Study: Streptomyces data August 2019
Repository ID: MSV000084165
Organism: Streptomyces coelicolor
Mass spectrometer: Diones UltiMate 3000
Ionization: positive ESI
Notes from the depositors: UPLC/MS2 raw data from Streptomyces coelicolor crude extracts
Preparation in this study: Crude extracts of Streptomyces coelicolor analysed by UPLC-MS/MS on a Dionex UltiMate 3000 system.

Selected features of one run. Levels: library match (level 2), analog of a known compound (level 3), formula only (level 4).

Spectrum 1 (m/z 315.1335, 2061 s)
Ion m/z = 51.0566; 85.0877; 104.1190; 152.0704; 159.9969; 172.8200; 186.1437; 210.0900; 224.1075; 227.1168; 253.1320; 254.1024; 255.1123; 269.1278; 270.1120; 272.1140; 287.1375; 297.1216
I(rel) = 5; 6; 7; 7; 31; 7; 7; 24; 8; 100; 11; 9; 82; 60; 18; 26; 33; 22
assignment = -; -; -; C8H10NO2+; -; -; -; C14H12NO+; C15H14NO+ (loss of C2H5NO3); C14H15N2O+ (loss of C3H4O3); C16H17N2O+ (loss of CH2O3); -; C15H15N2O2+ (loss of C2H4O2); C16H17N2O2+ (loss of CH2O2); C16H16NO3+ (loss of CH3NO); C15H16N2O3+•; C16H19N2O3+ (loss of CO); C17H17N2O3+ (loss of H2O)
Assignment: C17H19N2O4+; most likely C17H18N2O4 as [M+H]+. No structure assigned.
Ranked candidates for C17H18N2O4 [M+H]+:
  C=CC1=C(C)C(=O)NC1=Cc1[nH]c(C=O)c(CCC(=O)O)c1C (18%)
  C=CC1=C(C)C(=Cc2[nH]c(C=O)c(CCC(=O)O)c2C)NC1=O (9%)
  other (73%)

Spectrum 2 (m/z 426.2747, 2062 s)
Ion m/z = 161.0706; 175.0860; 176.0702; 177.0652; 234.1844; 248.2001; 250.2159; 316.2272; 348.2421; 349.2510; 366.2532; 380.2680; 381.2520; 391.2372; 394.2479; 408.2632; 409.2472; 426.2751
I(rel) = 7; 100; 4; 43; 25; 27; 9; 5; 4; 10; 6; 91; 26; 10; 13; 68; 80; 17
assignment = C9H9N2O+; C10H11N2O+; C10H10NO2+; C9H9N2O2+; C15H24NO+; C16H26NO+; C16H28NO+; C20H30NO2+; C23H30N3+ (loss of C2H6O3); -; C23H32N3O+ (loss of C2H4O2); C24H34N3O+ (loss of CH2O2); C24H33N2O2+ (loss of CH3NO); C25H31N2O2+ (loss of H2O + NH3); C24H32N3O2+ (loss of CH4O); C25H34N3O2+ (loss of H2O); C25H33N2O3+ (loss of NH3); C25H36N3O3+ precursor
Assignment: The ion is C25H36N3O3+.

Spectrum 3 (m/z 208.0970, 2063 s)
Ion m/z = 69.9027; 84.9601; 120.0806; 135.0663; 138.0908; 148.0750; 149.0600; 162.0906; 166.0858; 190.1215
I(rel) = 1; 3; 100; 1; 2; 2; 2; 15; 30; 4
assignment = -; -; C8H10N+ phenylalanine immonium; -; -; -; C9H9O2+ (piece *C(Cc1ccccc1)C(=O)O); C10H12NO+ (loss of CH2O2); C9H12NO2+ (loss of C2H2O); -
Assignment: Putatively N-acetylphenylalanine (C11H13NO3, [M+H]+): CC(=O)NC(Cc1ccccc1)C(=O)O No standard was run, so an isomer is possible. Belongs to Organic acids and derivatives > Carboxylic acids and derivatives.

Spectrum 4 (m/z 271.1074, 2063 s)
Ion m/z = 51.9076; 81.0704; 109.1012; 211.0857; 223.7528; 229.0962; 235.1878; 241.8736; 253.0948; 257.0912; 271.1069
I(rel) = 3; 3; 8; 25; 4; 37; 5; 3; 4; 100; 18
assignment = -; -; -; C13H11N2O+ (loss of C2H4O2); -; C13H13N2O2+ (loss of C2H2O); -; -; -; C14H13N2O3+ (loss of CH2); C15H15N2O3+ precursor
Assignment: C15H15N2O3+; most likely C15H14N2O3 as [M+H]+. No structure assigned.
Ranked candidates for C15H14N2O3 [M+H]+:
  Sphecoline C, COC(=O)c1cc2c([nH]c3ccccc32)c(C(C)O)n1 (14%)
  COC(=O)c1cc2c([nH]c3ccccc32)c(CCO)n1 (in silico) (4%)
  other (82%)

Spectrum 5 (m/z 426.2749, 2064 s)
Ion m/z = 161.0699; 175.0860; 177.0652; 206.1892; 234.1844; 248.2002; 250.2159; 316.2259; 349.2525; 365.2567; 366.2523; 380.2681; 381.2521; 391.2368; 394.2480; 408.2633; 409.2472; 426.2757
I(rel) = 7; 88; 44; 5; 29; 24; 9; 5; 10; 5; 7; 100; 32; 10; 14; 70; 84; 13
assignment = C9H9N2O+; C10H11N2O+; C9H9N2O2+; C14H24N+; C15H24NO+; C16H26NO+; C16H28NO+; C20H30NO2+; -; C24H33N2O+ (loss of CH3NO2); C23H32N3O+ (loss of C2H4O2); C24H34N3O+ (loss of CH2O2); C24H33N2O2+ (loss of CH3NO); C25H31N2O2+ (loss of H2O + NH3); C24H32N3O2+ (loss of CH4O); C25H34N3O2+ (loss of H2O); C25H33N2O3+ (loss of NH3); C25H36N3O3+ precursor
Assignment: The ion is C25H36N3O3+.

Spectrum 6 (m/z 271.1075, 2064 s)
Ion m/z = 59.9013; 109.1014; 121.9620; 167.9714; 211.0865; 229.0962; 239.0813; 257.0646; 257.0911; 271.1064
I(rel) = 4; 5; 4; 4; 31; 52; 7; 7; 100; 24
assignment = -; -; -; -; C13H11N2O+ (loss of C2H4O2); C13H13N2O2+ (loss of C2H2O); C14H11N2O2+ (loss of CH4O); -; C14H13N2O3+ (loss of CH2); C15H15N2O3+ precursor
Assignment: C15H15N2O3+; most likely C15H14N2O3 as [M+H]+. No structure assigned.
Ranked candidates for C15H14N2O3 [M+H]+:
  Sphecoline C, COC(=O)c1cc2c([nH]c3ccccc32)c(C(C)O)n1 (14%)
  COC(=O)c1cc2c([nH]c3ccccc32)c(CCO)n1 (in silico) (4%)
  other (82%)

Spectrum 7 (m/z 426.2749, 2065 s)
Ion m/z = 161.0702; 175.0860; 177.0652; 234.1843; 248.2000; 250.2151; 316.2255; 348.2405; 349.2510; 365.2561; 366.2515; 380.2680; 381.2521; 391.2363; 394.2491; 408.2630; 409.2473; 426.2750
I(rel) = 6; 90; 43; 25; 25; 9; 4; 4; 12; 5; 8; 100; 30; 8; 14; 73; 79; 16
assignment = C9H9N2O+; C10H11N2O+; C9H9N2O2+; C15H24NO+; C16H26NO+; C16H28NO+; -; -; -; C24H33N2O+ (loss of CH3NO2); C23H32N3O+ (loss of C2H4O2); C24H34N3O+ (loss of CH2O2); C24H33N2O2+ (loss of CH3NO); C25H31N2O2+ (loss of H2O + NH3); C24H32N3O2+ (loss of CH4O); C25H34N3O2+ (loss of H2O); C25H33N2O3+ (loss of NH3); C25H36N3O3+ precursor
Assignment: The ion is C25H36N3O3+.

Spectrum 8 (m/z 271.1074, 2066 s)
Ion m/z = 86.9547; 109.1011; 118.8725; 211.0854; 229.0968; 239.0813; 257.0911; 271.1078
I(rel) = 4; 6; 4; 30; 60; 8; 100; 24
assignment = -; -; -; C13H11N2O+ (loss of C2H4O2); C13H13N2O2+ (loss of C2H2O); C14H11N2O2+ (loss of CH4O); C14H13N2O3+ (loss of CH2); C15H15N2O3+ precursor
Assignment: C15H15N2O3+; most likely C15H14N2O3 as [M+H]+. No structure assigned.
Ranked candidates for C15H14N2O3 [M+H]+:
  Sphecoline C, COC(=O)c1cc2c([nH]c3ccccc32)c(C(C)O)n1 (14%)
  COC(=O)c1cc2c([nH]c3ccccc32)c(CCO)n1 (in silico) (4%)
  other (82%)

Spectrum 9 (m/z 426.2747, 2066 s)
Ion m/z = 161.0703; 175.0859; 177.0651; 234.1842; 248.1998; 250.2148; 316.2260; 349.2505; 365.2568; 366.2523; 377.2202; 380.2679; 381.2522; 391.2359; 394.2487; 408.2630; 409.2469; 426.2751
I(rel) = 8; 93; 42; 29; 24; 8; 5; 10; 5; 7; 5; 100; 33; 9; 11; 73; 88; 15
assignment = C9H9N2O+; C10H11N2O+; C9H9N2O2+; C15H24NO+; C16H26NO+; C16H28NO+; C20H30NO2+; -; C24H33N2O+ (loss of CH3NO2); C23H32N3O+ (loss of C2H4O2); C24H29N2O2+ (loss of CH7NO); C24H34N3O+ (loss of CH2O2); C24H33N2O2+ (loss of CH3NO); C25H31N2O2+ (loss of H2O + NH3); C24H32N3O2+ (loss of CH4O); C25H34N3O2+ (loss of H2O); C25H33N2O3+ (loss of NH3); C25H36N3O3+ precursor
Assignment: The ion is C25H36N3O3+.

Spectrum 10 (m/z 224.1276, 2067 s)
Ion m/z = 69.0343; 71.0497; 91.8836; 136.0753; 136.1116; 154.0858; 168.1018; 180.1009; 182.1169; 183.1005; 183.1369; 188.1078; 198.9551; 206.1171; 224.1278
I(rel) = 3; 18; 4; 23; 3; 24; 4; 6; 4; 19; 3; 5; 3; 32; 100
assignment = C4H5O+; C4H7O+; -; C8H10NO+ (loss of C4H8O2); C9H14N+ (loss of C3H4O3); C8H12NO2+ (loss of C4H6O); C9H14NO2+ (loss of C3H4O); C10H14NO2+ (loss of C2H4O); C10H16NO2+ (loss of C2H2O); C10H15O3+ (loss of C2H3N); -; -; -; C12H16NO2+ (loss of H2O); C12H18NO3+ precursor
Assignment: The ion is C12H18NO3+.

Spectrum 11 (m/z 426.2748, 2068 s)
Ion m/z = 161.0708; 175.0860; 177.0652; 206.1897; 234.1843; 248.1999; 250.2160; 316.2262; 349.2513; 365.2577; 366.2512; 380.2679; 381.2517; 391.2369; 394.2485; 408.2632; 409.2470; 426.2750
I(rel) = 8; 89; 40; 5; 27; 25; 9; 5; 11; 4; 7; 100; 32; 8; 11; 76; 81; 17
assignment = C9H9N2O+; C10H11N2O+; C9H9N2O2+; C14H24N+; C15H24NO+; C16H26NO+; C16H28NO+; C20H30NO2+; -; -; C23H32N3O+ (loss of C2H4O2); C24H34N3O+ (loss of CH2O2); C24H33N2O2+ (loss of CH3NO); C25H31N2O2+ (loss of H2O + NH3); C24H32N3O2+ (loss of CH4O); C25H34N3O2+ (loss of H2O); C25H33N2O3+ (loss of NH3); C25H36N3O3+ precursor
Assignment: The ion is C25H36N3O3+.

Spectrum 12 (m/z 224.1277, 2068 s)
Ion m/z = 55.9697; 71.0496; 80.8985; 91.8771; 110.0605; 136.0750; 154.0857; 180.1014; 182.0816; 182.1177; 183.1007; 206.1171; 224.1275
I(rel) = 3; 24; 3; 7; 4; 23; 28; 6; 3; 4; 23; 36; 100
assignment = -; C4H7O+; -; -; C6H8NO+; C8H10NO+ (loss of C4H8O2); C8H12NO2+ (loss of C4H6O); C10H14NO2+ (loss of C2H4O); C9H12NO3+ (loss of C3H6); C10H16NO2+ (loss of C2H2O); C10H15O3+ (loss of C2H3N); C12H16NO2+ (loss of H2O); C12H18NO3+ precursor
Assignment: The ion is C12H18NO3+.

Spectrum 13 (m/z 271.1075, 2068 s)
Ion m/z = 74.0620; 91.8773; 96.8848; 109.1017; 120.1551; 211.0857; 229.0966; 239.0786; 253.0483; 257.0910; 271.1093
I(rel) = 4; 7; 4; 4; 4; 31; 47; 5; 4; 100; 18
assignment = -; -; -; -; -; C13H11N2O+ (loss of C2H4O2); C13H13N2O2+ (loss of C2H2O); -; -; C14H13N2O3+ (loss of CH2); C15H15N2O3+ precursor
Assignment: C15H15N2O3+; most likely C15H14N2O3 as [M+H]+. No structure assigned.
Ranked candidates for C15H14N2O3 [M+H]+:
  Sphecoline C, COC(=O)c1cc2c([nH]c3ccccc32)c(C(C)O)n1 (14%)
  COC(=O)c1cc2c([nH]c3ccccc32)c(CCO)n1 (in silico) (4%)
  other (82%)

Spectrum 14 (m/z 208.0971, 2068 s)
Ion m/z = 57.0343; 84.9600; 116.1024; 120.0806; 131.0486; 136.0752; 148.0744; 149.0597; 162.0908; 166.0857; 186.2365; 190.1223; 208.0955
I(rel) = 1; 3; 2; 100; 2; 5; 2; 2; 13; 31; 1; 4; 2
assignment = -; -; -; C8H10N+ phenylalanine immonium; C9H7O+ (loss of C2H7NO2); -; -; C9H9O2+ (piece *C(Cc1ccccc1)C(=O)O); C10H12NO+ (loss of CH2O2); C9H12NO2+ (loss of C2H2O); -; -; C11H14NO3+ precursor
Assignment: Neutral formula C11H13NO3 ([M+H]+); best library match N-acetylphenylalanine, SMILES CC(=O)NC(Cc1ccccc1)C(=O)O. A positional isomer or stereoisomer could give the same spectrum. Compound class: Organic acids and derivatives > Carboxylic acids and derivatives.

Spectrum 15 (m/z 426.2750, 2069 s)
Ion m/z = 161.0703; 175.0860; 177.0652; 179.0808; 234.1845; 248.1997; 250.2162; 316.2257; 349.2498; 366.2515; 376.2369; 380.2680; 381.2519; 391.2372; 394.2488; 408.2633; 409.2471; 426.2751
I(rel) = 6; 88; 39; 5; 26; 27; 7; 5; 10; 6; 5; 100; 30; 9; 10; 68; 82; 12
assignment = C9H9N2O+; C10H11N2O+; C9H9N2O2+; C9H11N2O2+; C15H24NO+; C16H26NO+; C16H28NO+; C20H30NO2+; -; C23H32N3O+ (loss of C2H4O2); C24H30N3O+ (loss of CH6O2); C24H34N3O+ (loss of CH2O2); C24H33N2O2+ (loss of CH3NO); C25H31N2O2+ (loss of H2O + NH3); C24H32N3O2+ (loss of CH4O); C25H34N3O2+ (loss of H2O); C25H33N2O3+ (loss of NH3); C25H36N3O3+ precursor
Assignment: The ion is C25H36N3O3+.

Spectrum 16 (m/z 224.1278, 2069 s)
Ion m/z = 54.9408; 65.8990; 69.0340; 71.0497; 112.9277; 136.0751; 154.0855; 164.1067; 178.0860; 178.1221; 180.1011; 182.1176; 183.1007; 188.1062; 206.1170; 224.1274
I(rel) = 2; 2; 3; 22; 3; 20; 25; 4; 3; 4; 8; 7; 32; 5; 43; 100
assignment = -; -; C4H5O+; C4H7O+; -; C8H10NO+ (loss of C4H8O2); C8H12NO2+ (loss of C4H6O); C10H14NO+ (loss of C2H4O2); C10H12NO2+ (loss of C2H6O); C11H16NO+ (loss of CH2O2); C10H14NO2+ (loss of C2H4O); C10H16NO2+ (loss of C2H2O); C10H15O3+ (loss of C2H3N); C12H14NO+ (loss of 2 H2O); C12H16NO2+ (loss of H2O); C12H18NO3+ precursor
Assignment: The ion is C12H18NO3+.

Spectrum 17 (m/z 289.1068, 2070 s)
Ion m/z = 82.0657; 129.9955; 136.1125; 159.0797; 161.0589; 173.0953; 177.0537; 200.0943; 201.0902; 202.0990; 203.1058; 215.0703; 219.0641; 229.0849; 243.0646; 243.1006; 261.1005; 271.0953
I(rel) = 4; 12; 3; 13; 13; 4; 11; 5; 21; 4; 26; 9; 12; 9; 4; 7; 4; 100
assignment = -; -; -; C11H11O+; C10H9O2+; -; C10H9O3+; -; C13H13O2+ (loss of C3H4O3); -; C13H15O2+ (loss of C3H2O3); C13H11O3+ (loss of C3H6O2); C12H11O4+ (loss of C4H6O); C14H13O3+ (loss of C2H4O2); C14H11O4+ (loss of C2H6O); C15H15O3+ (loss of CH2O2); -; C16H15O4+ (loss of H2O)
Assignment: C16H17O5+; most likely C16H16O5 as [M+H]+. No structure assigned.

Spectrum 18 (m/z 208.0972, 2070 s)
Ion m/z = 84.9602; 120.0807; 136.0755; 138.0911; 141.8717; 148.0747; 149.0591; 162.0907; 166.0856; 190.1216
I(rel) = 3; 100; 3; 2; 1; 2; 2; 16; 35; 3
assignment = -; C8H10N+ phenylalanine immonium; -; -; -; -; C9H9O2+ (piece *C(Cc1ccccc1)C(=O)O); C10H12NO+ (loss of CH2O2); C9H12NO2+ (loss of C2H2O); -
Assignment: [M+H]+, C11H13NO3, CC(=O)NC(Cc1ccccc1)C(=O)O, N-acetylphenylalanine [level 2]. (Organic acids and derivatives > Carboxylic acids and derivatives)

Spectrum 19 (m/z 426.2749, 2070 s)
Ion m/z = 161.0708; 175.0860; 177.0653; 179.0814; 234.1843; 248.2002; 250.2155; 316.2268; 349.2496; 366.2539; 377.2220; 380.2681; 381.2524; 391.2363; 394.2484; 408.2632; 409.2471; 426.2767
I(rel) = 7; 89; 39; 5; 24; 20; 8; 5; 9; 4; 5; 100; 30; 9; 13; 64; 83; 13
assignment = C9H9N2O+; C10H11N2O+; C9H9N2O2+; C9H11N2O2+; C15H24NO+; C16H26NO+; C16H28NO+; C20H30NO2+; -; C23H32N3O+ (loss of C2H4O2); C24H29N2O2+ (loss of CH7NO); C24H34N3O+ (loss of CH2O2); C24H33N2O2+ (loss of CH3NO); C25H31N2O2+ (loss of H2O + NH3); C24H32N3O2+ (loss of CH4O); C25H34N3O2+ (loss of H2O); C25H33N2O3+ (loss of NH3); C25H36N3O3+ precursor
Assignment: The ion is C25H36N3O3+.

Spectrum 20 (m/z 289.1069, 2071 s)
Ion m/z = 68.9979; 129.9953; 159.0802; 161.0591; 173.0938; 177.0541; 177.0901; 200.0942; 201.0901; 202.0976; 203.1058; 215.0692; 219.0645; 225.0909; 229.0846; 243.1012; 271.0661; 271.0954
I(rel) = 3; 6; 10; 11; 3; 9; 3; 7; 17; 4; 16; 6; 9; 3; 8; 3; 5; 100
assignment = -; -; C11H11O+; C10H9O2+; -; C10H9O3+; -; -; C13H13O2+ (loss of C3H4O3); -; C13H15O2+ (loss of C3H2O3); C13H11O3+ (loss of C3H6O2); C12H11O4+ (loss of C4H6O); -; C14H13O3+ (loss of C2H4O2); -; -; C16H15O4+ (loss of H2O)
Assignment: C16H17O5+; most likely C16H16O5 as [M+H]+. No structure assigned.

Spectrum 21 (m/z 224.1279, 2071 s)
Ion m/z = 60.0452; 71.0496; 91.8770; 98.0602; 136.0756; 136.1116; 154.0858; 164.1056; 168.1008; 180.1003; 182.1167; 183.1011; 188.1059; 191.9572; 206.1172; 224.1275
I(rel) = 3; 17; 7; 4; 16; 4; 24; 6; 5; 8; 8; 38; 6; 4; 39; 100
assignment = C2H6NO+; C4H7O+; -; C5H8NO+; C8H10NO+ (loss of C4H8O2); C9H14N+ (loss of C3H4O3); C8H12NO2+ (loss of C4H6O); C10H14NO+ (loss of C2H4O2); C9H14NO2+ (loss of C3H4O); C10H14NO2+ (loss of C2H4O); C10H16NO2+ (loss of C2H2O); C10H15O3+ (loss of C2H3N); C12H14NO+ (loss of 2 H2O); -; C12H16NO2+ (loss of H2O); C12H18NO3+ precursor
Assignment: The ion is C12H18NO3+.

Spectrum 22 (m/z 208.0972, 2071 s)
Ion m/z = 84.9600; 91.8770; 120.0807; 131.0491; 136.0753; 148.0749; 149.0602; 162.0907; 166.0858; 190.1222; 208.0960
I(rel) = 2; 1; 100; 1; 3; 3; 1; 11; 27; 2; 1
assignment = -; -; C8H10N+ phenylalanine immonium; C9H7O+ (loss of C2H7NO2); -; -; C9H9O2+ (piece *C(Cc1ccccc1)C(=O)O); C10H12NO+ (loss of CH2O2); C9H12NO2+ (loss of C2H2O); -; C11H14NO3+ precursor
Assignment: Putatively N-acetylphenylalanine (C11H13NO3, [M+H]+): CC(=O)NC(Cc1ccccc1)C(=O)O No standard was run, so an isomer is possible. (Organic acids and derivatives > Carboxylic acids and derivatives)

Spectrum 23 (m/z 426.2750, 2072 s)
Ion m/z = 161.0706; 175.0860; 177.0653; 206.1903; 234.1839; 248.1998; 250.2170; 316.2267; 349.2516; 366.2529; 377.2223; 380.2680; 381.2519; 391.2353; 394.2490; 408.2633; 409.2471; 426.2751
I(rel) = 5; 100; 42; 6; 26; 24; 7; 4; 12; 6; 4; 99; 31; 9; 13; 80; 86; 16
assignment = C9H9N2O+; C10H11N2O+; C9H9N2O2+; C14H24N+; C15H24NO+; C16H26NO+; C16H28NO+; C20H30NO2+; -; C23H32N3O+ (loss of C2H4O2); -; C24H34N3O+ (loss of CH2O2); C24H33N2O2+ (loss of CH3NO); C25H31N2O2+ (loss of H2O + NH3); C24H32N3O2+ (loss of CH4O); C25H34N3O2+ (loss of H2O); C25H33N2O3+ (loss of NH3); C25H36N3O3+ precursor
Assignment: The ion is C25H36N3O3+.

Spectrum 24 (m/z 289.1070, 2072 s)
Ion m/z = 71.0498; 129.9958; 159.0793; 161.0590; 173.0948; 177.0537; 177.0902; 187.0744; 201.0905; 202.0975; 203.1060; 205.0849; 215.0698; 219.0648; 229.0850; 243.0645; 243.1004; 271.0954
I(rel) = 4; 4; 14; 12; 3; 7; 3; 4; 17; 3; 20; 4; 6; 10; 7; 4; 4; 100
assignment = -; -; C11H11O+; C10H9O2+; -; C10H9O3+; -; -; C13H13O2+ (loss of C3H4O3); -; C13H15O2+ (loss of C3H2O3); -; C13H11O3+ (loss of C3H6O2); C12H11O4+ (loss of C4H6O); C14H13O3+ (loss of C2H4O2); -; C15H15O3+ (loss of CH2O2); C16H15O4+ (loss of H2O)
Assignment: C16H17O5+; most likely C16H16O5 as [M+H]+. No structure assigned.

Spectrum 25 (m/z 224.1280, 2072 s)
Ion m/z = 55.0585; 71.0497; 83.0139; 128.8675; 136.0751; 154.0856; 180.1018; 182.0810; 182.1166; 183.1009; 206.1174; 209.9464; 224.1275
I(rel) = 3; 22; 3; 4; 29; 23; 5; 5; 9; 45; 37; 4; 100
assignment = -; C4H7O+; -; -; C8H10NO+ (loss of C4H8O2); C8H12NO2+ (loss of C4H6O); C10H14NO2+ (loss of C2H4O); C9H12NO3+ (loss of C3H6); C10H16NO2+ (loss of C2H2O); C10H15O3+ (loss of C2H3N); C12H16NO2+ (loss of H2O); -; C12H18NO3+ precursor
Assignment: The ion is C12H18NO3+.

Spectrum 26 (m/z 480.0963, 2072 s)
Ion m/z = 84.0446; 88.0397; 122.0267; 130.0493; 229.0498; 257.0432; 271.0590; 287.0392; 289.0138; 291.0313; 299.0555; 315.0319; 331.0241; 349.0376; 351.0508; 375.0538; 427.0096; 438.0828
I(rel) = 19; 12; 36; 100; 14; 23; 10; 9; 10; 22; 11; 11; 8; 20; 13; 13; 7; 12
assignment = C4H6NO+; C3H6NO2+; C3H8NO2S+; C5H8NO3+; C13H9O4+; C14H9O5+; C15H11O5+; C11H11O9+; C14H9O5S+; C14H11O5S+; C16H11O6+; -; -; C16H13O7S+; C16H15O7S+; C18H15O7S+; -; C19H20NO9S+ (loss of C2H2O)
Assignment: C21H22NO10S+; most likely C21H21NO10S as [M+H]+. No structure assigned. Likely class: Carboxylic acids and derivatives.

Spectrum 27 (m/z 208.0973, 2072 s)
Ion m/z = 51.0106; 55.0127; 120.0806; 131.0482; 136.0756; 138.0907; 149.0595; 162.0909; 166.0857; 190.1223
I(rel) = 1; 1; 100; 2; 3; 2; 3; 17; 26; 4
assignment = -; -; C8H10N+ phenylalanine immonium; C9H7O+ (loss of C2H7NO2); -; -; C9H9O2+ (piece *C(Cc1ccccc1)C(=O)O); C10H12NO+ (loss of CH2O2); C9H12NO2+ (loss of C2H2O); -
Assignment: [M+H]+, C11H13NO3, CC(=O)NC(Cc1ccccc1)C(=O)O, N-acetylphenylalanine [level 2] Regioisomers cannot be ruled out by MS2. Belongs to Organic acids and derivatives > Carboxylic acids and derivatives.

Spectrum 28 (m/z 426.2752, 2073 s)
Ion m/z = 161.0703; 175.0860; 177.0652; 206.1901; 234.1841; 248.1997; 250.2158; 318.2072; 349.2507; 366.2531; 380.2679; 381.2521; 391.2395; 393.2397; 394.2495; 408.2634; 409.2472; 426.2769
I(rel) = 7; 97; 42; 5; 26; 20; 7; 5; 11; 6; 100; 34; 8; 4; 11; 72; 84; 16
assignment = C9H9N2O+; C10H11N2O+; C9H9N2O2+; C14H24N+; C15H24NO+; C16H26NO+; C16H28NO+; C19H28NO3+; -; C23H32N3O+ (loss of C2H4O2); C24H34N3O+ (loss of CH2O2); C24H33N2O2+ (loss of CH3NO); C25H31N2O2+ (loss of H2O + NH3); -; C24H32N3O2+ (loss of CH4O); C25H34N3O2+ (loss of H2O); C25H33N2O3+ (loss of NH3); C25H36N3O3+ precursor
Assignment: The ion is C25H36N3O3+.

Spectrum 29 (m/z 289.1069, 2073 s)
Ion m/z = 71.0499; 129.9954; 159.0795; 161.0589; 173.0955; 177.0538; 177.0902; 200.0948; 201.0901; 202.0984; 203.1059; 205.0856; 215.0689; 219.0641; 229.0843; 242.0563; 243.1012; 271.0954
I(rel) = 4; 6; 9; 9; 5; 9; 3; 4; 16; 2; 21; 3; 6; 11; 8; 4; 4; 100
assignment = -; -; C11H11O+; C10H9O2+; C12H13O+; C10H9O3+; -; -; C13H13O2+ (loss of C3H4O3); -; C13H15O2+ (loss of C3H2O3); -; C13H11O3+ (loss of C3H6O2); C12H11O4+ (loss of C4H6O); C14H13O3+ (loss of C2H4O2); -; C15H15O3+ (loss of CH2O2); C16H15O4+ (loss of H2O)
Assignment: C16H17O5+; most likely C16H16O5 as [M+H]+. No structure assigned.
